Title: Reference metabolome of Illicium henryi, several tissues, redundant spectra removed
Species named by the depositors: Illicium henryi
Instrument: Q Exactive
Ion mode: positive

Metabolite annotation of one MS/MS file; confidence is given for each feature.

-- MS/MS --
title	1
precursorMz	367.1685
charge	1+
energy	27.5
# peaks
58.9957  13 C2H3S+ / 67.0549  3 / 71.0498  3 / 76.0399  2 / 79.0548  3
81.0703  11 C6H9+ / 85.0286  2 / 86.9904  7 C3H3OS+ / 88.0218  2 / 93.0702  3 C7H9+
100.0218  76 C4H6NS+ / 105.0701  10 C8H9+ / 107.0860  4 C8H11+ / 116.0166  56 C4H6NOS+ / 119.0854  7 C9H11+
121.1013  3 / 123.1169  4 C9H15+ / 144.0113  21 C5H6NO2S+ / 147.0916  3 / 151.1117  4 C10H15O+
157.0427  15 C6H9N2OS+ / 162.0218  22 C5H8NO3S+ / 187.1327  5 C10H19O3+ / 203.0482  58 C7H11N2O3S+ / 264.1414  5 C15H22NOS+
281.1500  3 / 321.1633  5 C17H25N2O2S+ (CH2O2 lost) / 367.1681  100 C18H27N2O4S+ (precursor)
Annotation: Ion formula C18H27N2O4S+; adduct and structure open.

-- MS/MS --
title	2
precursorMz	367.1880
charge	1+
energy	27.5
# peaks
56.9655  5 / 67.0548  5 C5H7+ / 69.0341  5 C4H5O+ / 69.0705  5 C5H9+ / 79.0549  7 C6H7+
81.0704  11 C6H9+ / 91.0547  9 C7H7+ / 93.0704  17 C7H9+ / 95.0858  6 C7H11+ / 98.9757  12
103.0545  17 C8H7+ / 105.0702  18 C8H9+ / 107.0860  16 C8H11+ / 109.1014  5 C8H13+ / 116.9864  9
119.0853  12 C9H11+ / 121.1012  13 C9H13+ / 131.0492  29 C9H7O+ / 131.0855  4 C10H11+ / 133.1008  8 C10H13+
134.9961  9 / 135.1167  8 C10H15+ / 145.1013  8 C11H13+ / 147.1164  5 C11H15+ / 201.0531  10 C10H10NaO3+
216.0755  100 C11H13NaO3+• / 217.0832  33 C11H14NaO3+ / 367.1876  16 C21H28NaO4+ (precursor)
Annotation: Ion C21H28NaO4+, likely [M+Na]+ of C21H28O4; structure open.

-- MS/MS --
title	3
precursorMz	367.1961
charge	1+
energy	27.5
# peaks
55.0551  8 C4H7+ / 67.0548  11 C5H7+ / 69.0341  7 C4H5O+ / 69.0705  56 C5H9+ / 71.0497  41 C4H7O+
79.0547  11 C6H7+ / 81.0703  77 C6H9+ / 83.0496  7 C5H7O+ / 85.0288  22 C4H5O2+ / 93.0699  12 C7H9+
97.0286  5 C5H5O2+ / 97.0650  7 C6H9O+ / 99.0809  6 C6H11O+ / 107.0857  22 C8H11+ / 109.1014  100 C8H13+
111.0805  6 C7H11O+ / 123.1168  39 C9H15+ / 127.1116  13 C8H15O+ / 133.1013  8 C10H13+ / 139.1113  9 C9H15O+
147.0914  35 / 151.1116  31 C10H15O+ / 157.1220  10 C9H17O2+ / 169.1219  34 C10H17O2+ / 187.1325  66 C10H19O3+
205.0856  8 / 281.1490  33 / 350.1329  6
Annotation: Ion C16H31O9+, likely [M+H]+ of C16H30O9; structure open.

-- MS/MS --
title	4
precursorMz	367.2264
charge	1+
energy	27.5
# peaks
55.0550  3 / 69.0343  7 / 69.0704  3 / 79.0548  6 C6H7+ / 81.0704  7 C6H9+
91.0545  6 C7H7+ / 93.0702  15 C7H9+ / 95.0494  4 C6H7O+ / 95.0858  5 C7H11+ / 97.0652  3
103.0545  49 C8H7+ / 105.0699  9 C8H9+ / 107.0858  13 C8H11+ / 109.0651  3 / 119.0855  7 C9H11+
121.0648  6 C8H9O+ / 121.1012  16 C9H13+ / 131.0490  100 C9H7O+ / 131.0855  4 C10H11+ / 133.1013  5 C10H13+
135.0803  3 C9H11O+ / 135.1167  11 C10H15+ / 145.1010  7 C11H13+ / 149.0961  4 C10H13O+ / 159.1166  3 C12H15+
163.1116  3 C11H15O+ / 175.1118  3 C12H15O+ / 219.1743  7 C15H23O+
Annotation: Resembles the [M+H-H2O]+ spectrum of a known compound (CC(C)C1C(OC(=O)C=Cc2ccccc2)CC2(C)OC2CCC2(C)OC2C1O, m/z 383.2217); the precursor differs by -O. Ion formula C24H31O3+. The scaffold is a hypothesis.

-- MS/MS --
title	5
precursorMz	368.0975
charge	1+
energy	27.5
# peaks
69.0342  4 / 85.0289  8 C4H5O2+ / 97.0286  3 / 132.0442  10 C8H6NO+ / 178.0495  100 C9H8NO3+
206.0445  94 C10H8NO4+
Annotation: Ion formula C16H18NO9+; adduct and structure open.

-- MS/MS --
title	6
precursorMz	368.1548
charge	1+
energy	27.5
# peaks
55.0186  7 C3H3O+ / 59.0498  9 C3H7O+ / 61.0290  4 C2H5O2+ / 69.0342  12 C4H5O+ / 71.0133  5 C3H3O2+
79.0547  24 C6H7+ / 81.0339  6 C5H5O+ / 81.0703  23 C6H9+ / 83.0496  18 C5H7O+ / 85.0289  32 C4H5O2+
95.0495  7 C6H7O+ / 97.0289  15 C5H5O2+ / 97.0650  24 C6H9O+ / 101.0599  7 C5H9O2+ / 107.0494  60 C7H7O+
109.0650  36 C7H9O+ / 111.0442  92 C6H7O2+ / 125.0597  96 C7H9O2+ / 127.0387  5 C6H7O3+ / 129.0544  38 C6H9O3+
135.0438  36 C8H7O2+ / 143.0703  8 C7H11O3+ / 147.0652  5 C6H11O4+ / 153.0544  38 C8H9O3+ / 171.0649  81 C8H11O4+
178.0496  35 C9H8NO3+ / 189.0754  100 C8H13O5+ / 206.0445  34
Annotation: Ion formula C14H26NO10+; adduct and structure open.

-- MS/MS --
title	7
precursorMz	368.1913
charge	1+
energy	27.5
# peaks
55.0551  24 C4H7+ / 61.0290  3 / 69.0340  3 / 69.0705  7 C5H9+ / 85.0289  11 C4H5O2+
97.0290  3 / 97.1015  100 C7H13+ / 125.0961  19 C8H13O+ / 127.0388  2 / 143.1066  41 C8H15O2+
153.0182  5 C7H5O4+ / 153.0544  4 C8H9O3+ / 171.1012  10 C9H15O3+ / 189.1119  40 C9H17O4+
Annotation: Ion C15H30NO9+, likely [M+NH4]+ of C15H26O9; structure open.
Ranked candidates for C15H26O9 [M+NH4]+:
AzAG, O=C(O)CCCCCCCC(=O)OC1OC(CO)C(O)C(O)C1O: 0.18
none of these: 0.82

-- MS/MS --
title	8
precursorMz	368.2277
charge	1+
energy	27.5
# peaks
59.0498  5 C3H7O+ / 61.0291  6 C2H5O2+ / 67.0549  10 C5H7+ / 69.0340  11 C4H5O+ / 69.0706  11 C5H9+
71.0496  8 C4H7O+ / 79.0548  6 C6H7+ / 81.0703  14 C6H9+ / 85.0289  53 C4H5O2+ / 91.0546  5 C7H7+
93.0703  42 C7H9+ / 95.0859  22 C7H11+ / 97.0286  9 C5H5O2+ / 97.0651  19 C6H9O+ / 107.0858  57 C8H11+
109.1015  30 C8H13+ / 111.0442  6 / 125.0598  9 / 127.0390  10 C6H7O3+ / 135.1167  100 C10H15+
145.0494  16 C6H9O4+ / 153.0546  9 / 153.0913  8 / 153.1272  83 C10H17O+ / 163.0599  9 C6H11O5+
171.1015  8 / 171.1378  7 C10H19O2+ / 189.0752  14
Annotation: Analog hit: 2-[(2E)-4-hydroxy-3,7-dimethylocta-2,6-dienoxy]-6-(hydroxymethyl)oxane-3,4,5-triol | CC(C)=CCC(O)C(C)=CCOC1OC(CO)C(O)C(O)C1O | [M+NH4]+ | delta +18.0106 | +H2O. Ion formula C16H34NO8+. The formula is firmer than the structure.

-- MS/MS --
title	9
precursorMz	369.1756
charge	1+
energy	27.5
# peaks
55.0549  5 C4H7+ / 57.0342  13 C3H5O+ / 61.0291  5 C2H5O2+ / 69.0340  6 C4H5O+ / 71.0498  41 C4H7O+
73.0289  6 C3H5O2+ / 75.0446  10 C3H7O2+ / 81.0705  2 / 83.0497  10 C5H7O+ / 85.0289  100 C4H5O2+
97.0286  7 C5H5O2+ / 107.0858  4 / 111.0439  6 C6H7O2+ / 127.0389  9 C6H7O3+ / 129.0546  16 C6H9O3+
145.0495  8 C6H9O4+ / 147.0649  9 C6H11O4+
Annotation: Ion C15H29O10+, likely [M+H]+ of C15H28O10; structure open.
Ranked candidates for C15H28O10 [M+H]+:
CC(C)OC1OC(COC2OC(C)C(O)C(O)C2O)C(O)C(O)C1O: 0.13
none of these: 0.87

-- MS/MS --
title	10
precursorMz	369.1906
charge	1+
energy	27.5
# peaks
55.0550  13 C4H7+ / 56.9655  6 / 69.0341  13 C4H5O+ / 71.0498  13 C4H7O+ / 79.0547  8 C6H7+
81.0703  11 C6H9+ / 85.0288  11 C4H5O2+ / 91.0546  13 C7H7+ / 93.0701  10 C7H9+ / 95.0495  9 C6H7O+
99.0444  14 C5H7O2+ / 105.0701  36 C8H9+ / 107.0858  45 C8H11+ / 109.1013  24 C8H13+ / 119.0856  67 C9H11+
121.0648  36 C8H9O+ / 133.1011  25 C10H13+ / 135.0801  10 C9H11O+ / 147.0803  24 C10H11O+ / 147.1167  21 C11H15+
156.0934  11 C12H12+• / 159.1166  20 C12H15+ / 161.0963  7 C11H13O+ / 161.1321  40 C12H17+ / 171.1167  9 C13H15+
177.1270  10 C12H17O+ / 189.1271  20 C13H17O+ / 207.1377  100 C13H19O2+
Annotation: Ion C19H29O7+, likely [M+H]+ of C19H28O7; structure open.

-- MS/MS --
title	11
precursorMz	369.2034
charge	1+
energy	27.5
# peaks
55.0550  4 / 67.0550  7 C5H7+ / 69.0706  7 C5H9+ / 79.0549  10 C6H7+ / 81.0704  13 C6H9+
91.0547  9 C7H7+ / 93.0704  14 C7H9+ / 95.0494  4 C6H7O+ / 95.0859  8 C7H11+ / 105.0702  13 C8H9+
107.0858  9 C8H11+ / 109.1014  6 C8H13+ / 117.0697  2 / 119.0855  9 C9H11+ / 121.1012  6 C9H13+
123.0803  2 / 131.0855  6 C10H11+ / 133.1013  9 C10H13+ / 135.1166  5 C10H15+ / 145.1015  4 C11H13+
147.1168  2 / 157.1012  2 / 159.1170  4 / 201.0524  12 C10H10NaO3+ / 216.0756  100 C11H13NaO3+•
217.0834  38 C11H14NaO3+ / 369.2030  21 C21H30NaO4+ (precursor)
Annotation: Ion C21H30NaO4+, likely [M+Na]+ of C21H30O4; structure open.

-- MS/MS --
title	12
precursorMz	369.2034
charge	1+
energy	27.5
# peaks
79.0546  2 / 81.0705  5 C6H9+ / 91.0547  4 / 93.0703  4 / 95.0859  3
105.0700  5 C8H9+ / 107.0856  4 / 119.0856  3 / 121.1013  3 / 131.0854  2
133.1007  4 / 145.1012  3 / 159.1167  2 / 201.0522  11 C10H10NaO3+ / 216.0756  100 C11H13NaO3+•
217.0832  11 C11H14NaO3+ / 369.2026  7 C21H30NaO4+ (precursor)
Annotation: Ion C21H30NaO4+, likely [M+Na]+ of C21H30O4; structure open.

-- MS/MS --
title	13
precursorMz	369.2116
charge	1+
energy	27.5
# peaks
55.0550  21 C4H7+ / 57.0342  6 C3H5O+ / 57.0706  10 C4H9+ / 67.0550  14 C5H7+ / 69.0341  9 C4H5O+
69.0706  100 C5H9+ / 71.0496  7 C4H7O+ / 79.0547  15 C6H7+ / 81.0704  53 C6H9+ / 83.0862  15 C6H11+
85.0290  21 C4H5O2+ / 91.0546  9 C7H7+ / 93.0702  71 C7H9+ / 95.0858  51 C7H11+ / 97.0286  6 C5H5O2+
97.0652  10 C6H9O+ / 100.0218  7 / 102.0178  13 / 105.0703  6 C8H9+ / 107.0858  81 C8H11+
109.1014  56 C8H13+ / 118.0124  8 / 123.1168  24 C9H15+ / 135.1167  98 C10H15+ / 153.1272  92 C10H17O+
171.1379  29 C10H19O2+ / 189.1485  29 C10H21O3+ / 205.0435  9
Annotation: Ion C16H33O9+, likely [M+H]+ of C16H32O9; structure open.

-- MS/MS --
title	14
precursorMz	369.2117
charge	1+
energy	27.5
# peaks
55.0551  30 C4H7+ / 57.0343  20 C3H5O+ / 57.0704  9 C4H9+ / 59.0610  9 / 61.0291  14 C2H5O2+
67.0550  23 C5H7+ / 69.0342  32 C4H5O+ / 69.0706  91 C5H9+ / 71.0496  10 C4H7O+ / 73.0290  16 C3H5O2+
79.0547  17 C6H7+ / 81.0340  9 C5H5O+ / 81.0704  43 C6H9+ / 83.0860  13 C6H11+ / 85.0289  92 C4H5O2+
93.0703  80 C7H9+ / 95.0859  69 C7H11+ / 97.0288  25 C5H5O2+ / 97.0652  19 C6H9O+ / 107.0857  90 C8H11+
109.1015  60 C8H13+ / 123.1164  20 C9H15+ / 127.0388  14 C6H7O3+ / 135.1167  90 C10H15+ / 145.0493  13 C6H9O4+
153.1272  100 C10H17O+ / 171.1377  19 C10H19O2+ / 189.1484  31 C10H21O3+
Annotation: Ion C16H33O9+, likely [M+H]+ of C16H32O9; structure open.

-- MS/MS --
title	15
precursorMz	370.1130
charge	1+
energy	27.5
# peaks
65.0392  4 C5H5+ / 67.0549  12 C5H7+ / 69.0342  6 C4H5O+ / 79.0548  3 / 81.0704  5 C6H9+
83.0497  22 C5H7O+ / 85.0289  7 C4H5O2+ / 93.0339  8 C6H5O+ / 95.0495  15 C6H7O+ / 99.0809  6 C6H11O+
105.0338  14 C7H5O+ / 107.0494  34 C7H7O+ / 109.0288  3 / 109.1015  8 C8H13+ / 111.0443  25 C6H7O2+
121.0285  4 / 123.0441  12 C7H7O2+ / 129.0546  10 C6H9O3+ / 133.0283  59 C8H5O2+ / 139.0388  12 C7H7O3+
146.0598  3 / 147.0439  10 C9H7O2+ / 151.0388  25 C8H7O3+ / 157.0495  9 C7H9O4+ / 161.0231  28 C9H5O3+
175.0599  7 C7H11O5+ / 179.0336  100 C9H7O4+ / 353.0849  4
Annotation: Ion formula C16H20NO9+; adduct and structure open.

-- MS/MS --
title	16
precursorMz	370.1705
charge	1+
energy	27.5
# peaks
69.0705  7 C5H9+ / 86.0969  100 / 132.1018  34
Annotation: The ion is best explained as C14H28NO10+.

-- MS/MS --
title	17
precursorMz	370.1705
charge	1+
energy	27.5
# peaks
69.0342  3 / 71.0498  88 C4H7O+ / 85.0289  9 C4H5O2+ / 85.0653  7 C5H9O+ / 95.0495  2
97.0289  3 / 113.0599  9 C6H9O2+ / 127.0388  2 / 127.0753  23 C7H11O2+ / 131.0701  27 C6H11O3+
145.0858  100 C7H13O3+ / 173.0807  3 / 191.0911  20 C8H15O5+ / 208.1178  3
Annotation: Ion C14H28NO10+, likely [M+NH4]+ of C14H24O10; structure open. Likely class: Fatty Acyls.

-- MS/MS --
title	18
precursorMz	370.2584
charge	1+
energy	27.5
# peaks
53.0393  5 C4H5+ / 55.0550  20 C4H7+ / 57.0707  9 C4H9+ / 59.0499  12 C3H7O+ / 67.0549  38 C5H7+
69.0706  35 C5H9+ / 79.0548  73 C6H7+ / 81.0704  100 C6H9+ / 83.0496  22 C5H7O+ / 91.0546  57 C7H7+
93.0702  93 C7H9+ / 95.0493  20 C6H7O+ / 95.0859  29 C7H11+ / 97.0651  19 C6H9O+ / 105.0701  44 C8H9+
107.0858  79 C8H11+ / 109.0651  33 C7H9O+ / 109.1016  20 C8H13+ / 111.0808  7 C7H11O+ / 119.0856  20 C9H11+
121.1011  23 C9H13+ / 123.1167  8 C9H15+ / 131.0858  5 C10H11+ / 133.1011  33 C10H13+ / 135.1168  47 C10H15+
139.1115  15 C9H15O+ / 145.1011  10 C11H13+ / 151.1117  11 C10H15O+
Annotation: Ion C20H36NO5+, likely [M+NH4]+ of C20H32O5; structure open.
Ranked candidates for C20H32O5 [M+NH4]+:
PGI2, CCCCCC(O)C=CC1C(O)CC2OC(=CCCCC(=O)O)CC21: 0.11
Thromboxane A2, CCCCCC(O)C=CC1OC2CC(O2)C1CC=CCCCC(=O)O: 0.07
none of these: 0.82

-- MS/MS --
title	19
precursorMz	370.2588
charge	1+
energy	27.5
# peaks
55.0550  4 C4H7+ / 67.0550  4 / 69.0705  3 / 79.0548  9 C6H7+ / 81.0704  13 C6H9+
83.0497  6 C5H7O+ / 83.0861  5 C6H11+ / 91.0546  8 C7H7+ / 93.0702  10 C7H9+ / 95.0496  4 C6H7O+
95.0860  6 C7H11+ / 105.0700  9 C8H9+ / 107.0858  82 C8H11+ / 109.1017  4 / 119.0859  4
125.0961  100 C8H13O+ / 133.1015  7 C10H13+
Annotation: Ion C20H36NO5+, likely [M+NH4]+ of C20H32O5; structure open.

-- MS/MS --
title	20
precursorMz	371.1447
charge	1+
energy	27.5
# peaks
132.0442  2 / 146.0599  100 C9H8NO+ / 163.0388  2 / 174.0548  13 C10H8NO2+ / 176.0703  2
192.0653  20 C10H10NO3+
Annotation: Ion C16H23N2O8+, likely [M+NH4]+ of C16H19NO8; structure open.
Ranked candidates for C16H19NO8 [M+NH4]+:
O=C(O)Cc1cn(OC2OC(CO)C(O)C(O)C2O)c2ccccc12: 0.04
2-oxindole-3-acetyl-glucose, O=C(CC1C(=O)Nc2ccccc21)OC1OC(CO)C(O)C(O)C1O: 0.04
O=C(O)Cc1c[nH]c2ccc(OC3OC(CO)C(O)C(O)C3O)cc12 (in silico): 0.03
none of these: 0.89

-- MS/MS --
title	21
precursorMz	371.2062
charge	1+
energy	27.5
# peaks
69.0341  4 C4H5O+ / 71.0497  5 C4H7O+ / 85.0289  9 C4H5O2+ / 93.0702  2 / 95.0494  100 C6H7O+
97.0287  3 / 99.0443  14 C5H7O2+ / 133.1011  4 C10H13+ / 153.0908  18 C9H13O2+ / 173.1323  2
209.1533  15 C13H21O2+
Annotation: Ion formula C19H31O7+; adduct and structure open.

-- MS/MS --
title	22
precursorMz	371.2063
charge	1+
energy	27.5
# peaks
69.0342  12 C4H5O+ / 71.0498  10 C4H7O+ / 81.0703  13 C6H9+ / 83.0497  14 C5H7O+ / 85.0289  18 C4H5O2+
91.0545  8 C7H7+ / 93.0702  9 C7H9+ / 95.0495  49 C6H7O+ / 95.0858  20 C7H11+ / 99.0445  10 C5H7O2+
107.0858  39 C8H11+ / 109.0649  11 C7H9O+ / 109.1014  15 C8H13+ / 121.1013  45 C9H13+ / 125.0960  11 C8H13O+
131.0854  9 C10H11+ / 133.1011  19 C10H13+ / 135.0801  13 C9H11O+ / 137.0962  9 C9H13O+ / 149.0960  15 C10H13O+
149.1323  22 C11H17+ / 151.1116  100 C10H15O+ / 153.0905  10 C9H13O2+ / 163.1483  10 C12H19+ / 165.1274  10 C11H17O+
173.1319  17 C13H17+ / 191.1428  68 C13H19O+ / 209.1535  56 C13H21O2+
Annotation: Ion formula C19H31O7+; adduct and structure open.
